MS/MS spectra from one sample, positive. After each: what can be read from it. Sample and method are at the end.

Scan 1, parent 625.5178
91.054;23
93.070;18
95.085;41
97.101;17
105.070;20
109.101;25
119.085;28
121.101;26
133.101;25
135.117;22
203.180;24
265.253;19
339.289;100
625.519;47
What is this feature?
The ion is C41H69O4+. (p = 0.98). Observed at 15.1 min.
Peaks: 625.519 C41H69O4+ precursor | 339.289 C21H39O3+ | 265.253 C18H33O+ | 203.180 C15H23+ | 135.117 C10H15+ | 133.101 C10H13+ | 121.101 C9H13+ | 119.085 C9H11+ | 109.101 C8H13+ | 105.070 C8H9+ | 97.101 C7H13+ | 95.085 C7H11+ | 93.070 C7H9+ | 91.054 C7H7+

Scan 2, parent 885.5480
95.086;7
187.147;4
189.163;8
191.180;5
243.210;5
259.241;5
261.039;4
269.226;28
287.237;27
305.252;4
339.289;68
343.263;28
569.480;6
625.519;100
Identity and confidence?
Likely formula C47H81O13P ([M+H]+, ion C47H82O13P+). Class: Glycerophospholipids. (p = 0.95). Observed at 15.2 min.
Peaks: 625.519 C41H69O4+ | 343.263 C23H35O2+ | 339.289 C21H39O3+ | 287.237 C20H31O+ | 269.226 C20H29+ | 243.210 C18H27+ | 191.180 C14H23+ | 189.163 C14H21+ | 187.147 C14H19+ | 95.086 C7H11+

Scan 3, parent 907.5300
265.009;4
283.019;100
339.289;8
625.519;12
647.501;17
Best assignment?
Likely formula C47H81O13P ([M+Na]+, ion C47H81NaO13P+). (p = 0.98). Observed at 15.2 min.
Peaks: 625.519 C41H69O4+ | 339.289 C21H39O3+ | 283.019 C6H13NaO9P+

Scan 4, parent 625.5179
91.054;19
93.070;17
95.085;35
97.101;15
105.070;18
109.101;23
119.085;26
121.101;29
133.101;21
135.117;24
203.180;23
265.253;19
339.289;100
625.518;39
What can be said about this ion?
The ion is C41H69O4+. Class: Glycerolipids. (p = 0.98). Observed at 15.3 min.
Peaks: 625.518 C41H69O4+ precursor | 339.289 C21H39O3+ | 265.253 C18H33O+ | 203.180 C15H23+ | 135.117 C10H15+ | 133.101 C10H13+ | 121.101 C9H13+ | 119.085 C9H11+ | 109.101 C8H13+ | 105.070 C8H9+ | 97.101 C7H13+ | 95.085 C7H11+ | 93.070 C7H9+ | 91.054 C7H7+

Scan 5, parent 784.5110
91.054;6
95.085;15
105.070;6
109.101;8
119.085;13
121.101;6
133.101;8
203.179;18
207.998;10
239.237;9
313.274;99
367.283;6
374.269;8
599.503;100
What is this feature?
Fragments are those of a phosphatidylserine. Mass fits PS 36:4, C42H74NO10P, as [M+H]+. Observed at 15.3 min.
Peaks: 599.503 C39H67O4+ | 374.269 C23H36NO3+ | 367.283 C22H39O4+ | 313.274 C19H37O3+ | 239.237 C16H31O+ | 203.179 C15H23+ | 133.101 C10H13+ | 121.101 C9H13+ | 119.085 C9H11+ | 109.101 C8H13+ | 105.070 C8H9+ | 95.085 C7H11+ | 91.054 C7H7+

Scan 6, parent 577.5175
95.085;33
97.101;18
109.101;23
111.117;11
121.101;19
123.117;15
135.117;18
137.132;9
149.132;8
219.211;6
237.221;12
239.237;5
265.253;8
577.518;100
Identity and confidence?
The ion is C37H69O4+. Class: Glycerolipids. (p = 1.00). Observed at 15.4 min.
Peaks: 577.518 C37H69O4+ precursor | 265.253 C18H33O+ | 239.237 C16H31O+ | 237.221 C16H29O+ | 219.211 C16H27+ | 149.132 C11H17+ | 137.132 C10H17+ | 135.117 C10H15+ | 123.117 C9H15+ | 121.101 C9H13+ | 111.117 C8H15+ | 109.101 C8H13+ | 97.101 C7H13+ | 95.085 C7H11+

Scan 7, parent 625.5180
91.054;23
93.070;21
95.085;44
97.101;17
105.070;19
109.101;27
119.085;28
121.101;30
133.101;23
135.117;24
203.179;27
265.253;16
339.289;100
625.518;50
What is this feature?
Likely formula C41H70O5 ([M+H-H2O]+, ion C41H69O4+). Class: Glycerolipids. (p = 0.98). Observed at 15.5 min.
Peaks: 625.518 C41H69O4+ precursor | 339.289 C21H39O3+ | 265.253 C18H33O+ | 203.179 C15H23+ | 135.117 C10H15+ | 133.101 C10H13+ | 121.101 C9H13+ | 119.085 C9H11+ | 109.101 C8H13+ | 105.070 C8H9+ | 97.101 C7H13+ | 95.085 C7H11+ | 93.070 C7H9+ | 91.054 C7H7+

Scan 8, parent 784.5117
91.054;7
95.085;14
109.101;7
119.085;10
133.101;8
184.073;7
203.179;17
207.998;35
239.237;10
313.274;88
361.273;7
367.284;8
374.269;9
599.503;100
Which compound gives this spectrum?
Level 3: PS 36:4 | C42H74NO10P | [M+H]+. Observed at 15.5 min.
Peaks: 599.503 C39H67O4+ | 374.269 C23H36NO3+ | 367.284 C22H39O4+ | 361.273 C23H37O3+ | 313.274 C19H37O3+ | 239.237 C16H31O+ | 203.179 C15H23+ | 133.101 C10H13+ | 119.085 C9H11+ | 109.101 C8H13+ | 95.085 C7H11+ | 91.054 C7H7+

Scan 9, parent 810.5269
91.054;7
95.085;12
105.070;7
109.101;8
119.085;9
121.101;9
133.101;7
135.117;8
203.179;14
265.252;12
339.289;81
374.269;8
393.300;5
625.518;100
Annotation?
phosphatidylserine; PS 38:5; C44H76NO10P; [M+H]+. Observed at 15.6 min.
Peaks: 393.300 C24H41O4+ | 374.269 C23H36NO3+ | 339.289 C21H39O3+ | 265.252 C18H33O+ | 203.179 C15H23+ | 135.117 C10H15+ | 133.101 C10H13+ | 121.101 C9H13+ | 119.085 C9H11+ | 109.101 C8H13+ | 105.070 C8H9+ | 95.085 C7H11+ | 91.054 C7H7+

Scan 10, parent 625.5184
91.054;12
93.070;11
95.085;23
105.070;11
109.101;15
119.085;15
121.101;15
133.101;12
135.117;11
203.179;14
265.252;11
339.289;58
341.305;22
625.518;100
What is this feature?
Likely formula C41H70O5 ([M+H-H2O]+, ion C41H69O4+). Class: Glycerolipids. (p = 0.98). Observed at 15.7 min.
Peaks: 625.518 C41H69O4+ precursor | 341.305 C21H41O3+ | 339.289 C21H39O3+ | 265.252 C18H33O+ | 203.179 C15H23+ | 135.117 C10H15+ | 133.101 C10H13+ | 121.101 C9H13+ | 119.085 C9H11+ | 109.101 C8H13+ | 105.070 C8H9+ | 95.085 C7H11+ | 93.070 C7H9+ | 91.054 C7H7+

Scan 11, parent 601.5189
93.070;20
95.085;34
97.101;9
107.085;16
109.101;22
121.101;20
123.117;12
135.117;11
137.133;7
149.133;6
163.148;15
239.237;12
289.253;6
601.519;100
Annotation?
Likely formula C39H70O5 ([M+H-H2O]+, ion C39H69O4+). Class: Glycerolipids. (p = 0.96). Observed at 15.8 min.
Peaks: 601.519 C39H69O4+ precursor | 289.253 C20H33O+ | 239.237 C16H31O+ | 163.148 C12H19+ | 149.133 C11H17+ | 137.133 C10H17+ | 135.117 C10H15+ | 123.117 C9H15+ | 121.101 C9H13+ | 109.101 C8H13+ | 107.085 C8H11+ | 97.101 C7H13+ | 95.085 C7H11+ | 93.070 C7H9+

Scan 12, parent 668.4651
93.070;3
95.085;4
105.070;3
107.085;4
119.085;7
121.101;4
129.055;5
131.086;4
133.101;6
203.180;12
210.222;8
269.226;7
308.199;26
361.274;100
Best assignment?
The ion is C37H67NO7P+. Class: Glycerophospholipids. (p = 0.94). Observed at 15.9 min.
Peaks: 361.274 C23H37O3+ | 308.199 C14H31NO4P+ | 269.226 C20H29+ | 210.222 C14H28N+ | 203.180 C15H23+ | 133.101 C10H13+ | 131.086 C10H11+ | 129.055 C6H9O3+ | 121.101 C9H13+ | 119.085 C9H11+

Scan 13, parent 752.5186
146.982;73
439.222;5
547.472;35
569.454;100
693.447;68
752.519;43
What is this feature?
Likely formula C40H76NO8P ([M+Na]+, ion C40H76NNaO8P+). Class: Glycerophospholipids. (p = 0.98). Observed at 16.5 min.
Peaks: 752.519 C40H76NNaO8P+ precursor | 693.447 C37H67NaO8P+ | 547.472 C35H63O4+ | 439.222 C21H37NaO6P+ | 146.982 C2H5NaO4P+

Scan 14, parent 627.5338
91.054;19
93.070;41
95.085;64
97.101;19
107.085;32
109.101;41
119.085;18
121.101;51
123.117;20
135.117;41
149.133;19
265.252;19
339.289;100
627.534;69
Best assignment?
Likely formula C41H72O5 ([M+H-H2O]+, ion C41H71O4+). (p = 0.96). Observed at 16.5 min.
Peaks: 627.534 C41H71O4+ precursor | 339.289 C21H39O3+ | 265.252 C18H33O+ | 149.133 C11H17+ | 135.117 C10H15+ | 123.117 C9H15+ | 121.101 C9H13+ | 119.085 C9H11+ | 109.101 C8H13+ | 107.085 C8H11+ | 97.101 C7H13+ | 95.085 C7H11+ | 93.070 C7H9+ | 91.054 C7H7+

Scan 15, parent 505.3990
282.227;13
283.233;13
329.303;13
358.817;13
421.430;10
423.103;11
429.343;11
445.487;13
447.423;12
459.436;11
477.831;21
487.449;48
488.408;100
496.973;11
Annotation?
Unknown. Observed at 16.6 min.

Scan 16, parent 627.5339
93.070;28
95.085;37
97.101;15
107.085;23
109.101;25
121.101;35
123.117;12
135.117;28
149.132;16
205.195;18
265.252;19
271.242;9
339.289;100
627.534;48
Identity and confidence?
Likely formula C41H72O5 ([M+H-H2O]+, ion C41H71O4+). Class: Glycerolipids. (p = 0.95). Observed at 16.7 min.
Peaks: 627.534 C41H71O4+ precursor | 339.289 C21H39O3+ | 271.242 C20H31+ | 265.252 C18H33O+ | 205.195 C15H25+ | 149.132 C11H17+ | 135.117 C10H15+ | 123.117 C9H15+ | 121.101 C9H13+ | 109.101 C8H13+ | 107.085 C8H11+ | 97.101 C7H13+ | 95.085 C7H11+ | 93.070 C7H9+

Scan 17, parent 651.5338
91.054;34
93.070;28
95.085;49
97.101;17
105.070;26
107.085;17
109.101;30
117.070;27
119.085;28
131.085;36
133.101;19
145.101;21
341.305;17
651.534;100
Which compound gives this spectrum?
Likely formula C43H72O5 ([M+H-H2O]+, ion C43H71O4+). (p = 0.95). Observed at 16.7 min.
Peaks: 651.534 C43H71O4+ precursor | 341.305 C21H41O3+ | 145.101 C11H13+ | 133.101 C10H13+ | 131.085 C10H11+ | 119.085 C9H11+ | 117.070 C9H9+ | 109.101 C8H13+ | 107.085 C8H11+ | 105.070 C8H9+ | 97.101 C7H13+ | 95.085 C7H11+ | 93.070 C7H9+ | 91.054 C7H7+

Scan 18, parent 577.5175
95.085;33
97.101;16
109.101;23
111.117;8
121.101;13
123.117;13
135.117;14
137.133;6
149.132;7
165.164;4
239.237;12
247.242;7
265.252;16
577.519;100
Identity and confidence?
The ion is C37H69O4+. Class: Glycerolipids. (p = 1.00). Observed at 16.8 min.
Peaks: 577.519 C37H69O4+ precursor | 265.252 C18H33O+ | 247.242 C18H31+ | 239.237 C16H31O+ | 165.164 C12H21+ | 149.132 C11H17+ | 137.133 C10H17+ | 135.117 C10H15+ | 123.117 C9H15+ | 121.101 C9H13+ | 111.117 C8H15+ | 109.101 C8H13+ | 97.101 C7H13+ | 95.085 C7H11+

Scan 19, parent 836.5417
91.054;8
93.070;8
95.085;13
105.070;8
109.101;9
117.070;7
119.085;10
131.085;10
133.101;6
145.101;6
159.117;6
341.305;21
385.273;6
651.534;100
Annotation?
Level 3: PS 40:6 | C46H78NO10P | [M+H]+. Sum composition; the individual chains are not resolved. Observed at 16.8 min.
Peaks: 385.273 C25H37O3+ | 341.305 C21H41O3+ | 159.117 C12H15+ | 145.101 C11H13+ | 133.101 C10H13+ | 131.085 C10H11+ | 119.085 C9H11+ | 117.070 C9H9+ | 109.101 C8H13+ | 105.070 C8H9+ | 95.085 C7H11+ | 93.070 C7H9+ | 91.054 C7H7+

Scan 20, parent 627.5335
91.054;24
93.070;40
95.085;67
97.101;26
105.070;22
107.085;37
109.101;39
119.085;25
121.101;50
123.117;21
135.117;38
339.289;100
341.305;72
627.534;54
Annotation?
Likely formula C41H72O5 ([M+H-H2O]+, ion C41H71O4+). Class: Glycerolipids. (p = 0.96). Observed at 16.8 min.
Peaks: 627.534 C41H71O4+ precursor | 341.305 C21H41O3+ | 339.289 C21H39O3+ | 135.117 C10H15+ | 123.117 C9H15+ | 121.101 C9H13+ | 119.085 C9H11+ | 109.101 C8H13+ | 107.085 C8H11+ | 105.070 C8H9+ | 97.101 C7H13+ | 95.085 C7H11+ | 93.070 C7H9+ | 91.054 C7H7+

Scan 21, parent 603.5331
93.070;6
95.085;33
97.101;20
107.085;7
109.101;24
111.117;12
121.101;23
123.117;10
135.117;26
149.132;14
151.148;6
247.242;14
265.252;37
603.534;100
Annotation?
Likely formula C39H72O5 ([M+H-H2O]+, ion C39H71O4+). Class: Glycerolipids. (p = 0.96). Observed at 16.8 min.
Peaks: 603.534 C39H71O4+ precursor | 265.252 C18H33O+ | 247.242 C18H31+ | 151.148 C11H19+ | 149.132 C11H17+ | 135.117 C10H15+ | 123.117 C9H15+ | 121.101 C9H13+ | 111.117 C8H15+ | 109.101 C8H13+ | 107.085 C8H11+ | 97.101 C7H13+ | 95.085 C7H11+ | 93.070 C7H9+

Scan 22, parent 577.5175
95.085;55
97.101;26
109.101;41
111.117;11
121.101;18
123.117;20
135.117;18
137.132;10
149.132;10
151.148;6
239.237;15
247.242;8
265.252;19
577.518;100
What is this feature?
The ion is C37H69O4+. Class: Glycerolipids. (p = 1.00). Observed at 17.0 min.
Peaks: 577.518 C37H69O4+ precursor | 265.252 C18H33O+ | 247.242 C18H31+ | 239.237 C16H31O+ | 151.148 C11H19+ | 149.132 C11H17+ | 137.132 C10H17+ | 135.117 C10H15+ | 123.117 C9H15+ | 121.101 C9H13+ | 111.117 C8H15+ | 109.101 C8H13+ | 97.101 C7H13+ | 95.085 C7H11+

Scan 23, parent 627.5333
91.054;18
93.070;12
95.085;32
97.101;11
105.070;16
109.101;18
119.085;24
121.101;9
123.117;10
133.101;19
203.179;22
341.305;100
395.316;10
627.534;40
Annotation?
The ion is C41H71O4+. Class: Glycerolipids. (p = 0.96). Observed at 17.1 min.
Peaks: 627.534 C41H71O4+ precursor | 395.316 C24H43O4+ | 341.305 C21H41O3+ | 203.179 C15H23+ | 133.101 C10H13+ | 123.117 C9H15+ | 121.101 C9H13+ | 119.085 C9H11+ | 109.101 C8H13+ | 105.070 C8H9+ | 97.101 C7H13+ | 95.085 C7H11+ | 93.070 C7H9+ | 91.054 C7H7+

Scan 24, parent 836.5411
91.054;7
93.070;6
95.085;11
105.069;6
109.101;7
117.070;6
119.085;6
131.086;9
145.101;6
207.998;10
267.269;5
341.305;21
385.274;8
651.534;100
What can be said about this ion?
phosphatidylserine; PS 40:6; C46H78NO10P; [M+H]+. Observed at 17.2 min.
Peaks: 385.274 C25H37O3+ | 341.305 C21H41O3+ | 145.101 C11H13+ | 131.086 C10H11+ | 119.085 C9H11+ | 117.070 C9H9+ | 109.101 C8H13+ | 105.069 C8H9+ | 95.085 C7H11+ | 93.070 C7H9+ | 91.054 C7H7+

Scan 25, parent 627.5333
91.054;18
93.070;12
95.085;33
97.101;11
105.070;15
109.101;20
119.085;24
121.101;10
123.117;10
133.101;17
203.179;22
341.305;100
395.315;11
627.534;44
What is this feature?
The ion is C41H71O4+. Class: Glycerolipids. (p = 0.96). Observed at 17.3 min.
Peaks: 627.534 C41H71O4+ precursor | 395.315 C24H43O4+ | 341.305 C21H41O3+ | 203.179 C15H23+ | 133.101 C10H13+ | 123.117 C9H15+ | 121.101 C9H13+ | 119.085 C9H11+ | 109.101 C8H13+ | 105.070 C8H9+ | 97.101 C7H13+ | 95.085 C7H11+ | 93.070 C7H9+ | 91.054 C7H7+

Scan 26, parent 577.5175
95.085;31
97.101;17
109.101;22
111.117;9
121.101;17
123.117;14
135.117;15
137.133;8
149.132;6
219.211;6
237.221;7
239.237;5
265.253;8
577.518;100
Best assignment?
The ion is C37H69O4+. (p = 1.00). Observed at 17.3 min.
Peaks: 577.518 C37H69O4+ precursor | 265.253 C18H33O+ | 239.237 C16H31O+ | 237.221 C16H29O+ | 219.211 C16H27+ | 149.132 C11H17+ | 137.133 C10H17+ | 135.117 C10H15+ | 123.117 C9H15+ | 121.101 C9H13+ | 111.117 C8H15+ | 109.101 C8H13+ | 97.101 C7H13+ | 95.085 C7H11+

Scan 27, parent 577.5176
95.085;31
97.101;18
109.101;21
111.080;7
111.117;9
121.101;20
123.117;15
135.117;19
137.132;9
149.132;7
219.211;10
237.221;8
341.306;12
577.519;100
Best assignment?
The ion is C37H69O4+. Class: Glycerolipids. (p = 1.00). Observed at 17.5 min.
Peaks: 577.519 C37H69O4+ precursor | 341.306 C21H41O3+ | 237.221 C16H29O+ | 219.211 C16H27+ | 149.132 C11H17+ | 137.132 C10H17+ | 135.117 C10H15+ | 123.117 C9H15+ | 121.101 C9H13+ | 111.117 C8H15+ | 111.080 C7H11O+ | 109.101 C8H13+ | 97.101 C7H13+ | 95.085 C7H11+

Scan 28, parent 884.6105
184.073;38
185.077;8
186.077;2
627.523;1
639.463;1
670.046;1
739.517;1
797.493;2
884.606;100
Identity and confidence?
Level 3: PC 44:9 | C52H86NO8P | [M+H]+. Observed at 17.6 min.
Peaks: 884.606 C52H87NO8P+ precursor | 184.073 C5H15NO4P+

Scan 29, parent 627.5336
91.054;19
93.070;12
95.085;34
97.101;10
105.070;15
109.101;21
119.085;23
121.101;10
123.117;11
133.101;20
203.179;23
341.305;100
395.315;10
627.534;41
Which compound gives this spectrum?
The ion is C41H71O4+. (p = 0.96). Observed at 17.6 min.
Peaks: 627.534 C41H71O4+ precursor | 395.315 C24H43O4+ | 341.305 C21H41O3+ | 203.179 C15H23+ | 133.101 C10H13+ | 123.117 C9H15+ | 121.101 C9H13+ | 119.085 C9H11+ | 109.101 C8H13+ | 105.070 C8H9+ | 97.101 C7H13+ | 95.085 C7H11+ | 93.070 C7H9+ | 91.054 C7H7+

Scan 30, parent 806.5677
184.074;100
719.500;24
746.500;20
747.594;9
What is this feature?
Level 3: PC 38:6 | C46H80NO8P | [M+H]+. Only the total of carbons and double bonds is known. Observed at 17.7 min.
Peaks: 719.500 C42H72O7P+ | 184.074 C5H15NO4P+

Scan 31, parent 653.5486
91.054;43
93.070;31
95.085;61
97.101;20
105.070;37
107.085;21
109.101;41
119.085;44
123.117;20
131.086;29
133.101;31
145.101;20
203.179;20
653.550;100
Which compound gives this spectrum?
The ion is C43H73O4+. Class: Glycerolipids. (p = 0.98). Observed at 17.9 min.
Peaks: 653.550 C43H73O4+ precursor | 203.179 C15H23+ | 145.101 C11H13+ | 133.101 C10H13+ | 131.086 C10H11+ | 123.117 C9H15+ | 119.085 C9H11+ | 109.101 C8H13+ | 107.085 C8H11+ | 105.070 C8H9+ | 97.101 C7H13+ | 95.085 C7H11+ | 93.070 C7H9+ | 91.054 C7H7+

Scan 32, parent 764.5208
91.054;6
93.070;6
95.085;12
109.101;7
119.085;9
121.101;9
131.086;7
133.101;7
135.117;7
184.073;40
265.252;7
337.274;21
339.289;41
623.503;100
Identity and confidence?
The ion is C43H75NO8P+. Class: Glycerophospholipids. (p = 1.00). Observed at 18.0 min.
Peaks: 623.503 C41H67O4+ | 339.289 C21H39O3+ | 337.274 C21H37O3+ | 265.252 C18H33O+ | 184.073 C5H15NO4P+ | 135.117 C10H15+ | 133.101 C10H13+ | 131.086 C10H11+ | 121.101 C9H13+ | 119.085 C9H11+ | 109.101 C8H13+ | 95.085 C7H11+ | 93.070 C7H9+ | 91.054 C7H7+

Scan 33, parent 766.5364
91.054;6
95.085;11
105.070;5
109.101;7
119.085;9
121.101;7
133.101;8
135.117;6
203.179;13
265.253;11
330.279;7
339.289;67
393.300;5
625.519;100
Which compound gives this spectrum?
Lipid: PE 38:5 (C43H76NO8P, [M+H]+). Observed at 19.1 min.
Peaks: 625.519 C41H69O4+ | 393.300 C24H41O4+ | 339.289 C21H39O3+ | 330.279 C22H36NO+ | 265.253 C18H33O+ | 203.179 C15H23+ | 135.117 C10H15+ | 133.101 C10H13+ | 121.101 C9H13+ | 119.085 C9H11+ | 109.101 C8H13+ | 105.070 C8H9+ | 95.085 C7H11+ | 91.054 C7H7+

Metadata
Sample origin: Homo sapiens
MS platform: LTQ Orbitrap Velos
Method: positive ion mode lipidomics, LC-MS/MS
Strain: Huh7 cell line
Treatment: mock infection
Time: 24 h post infection
Material: cultured cells (lipid extract)
Title: A global lipid map defines a network essential for Zika virus replication
Accession: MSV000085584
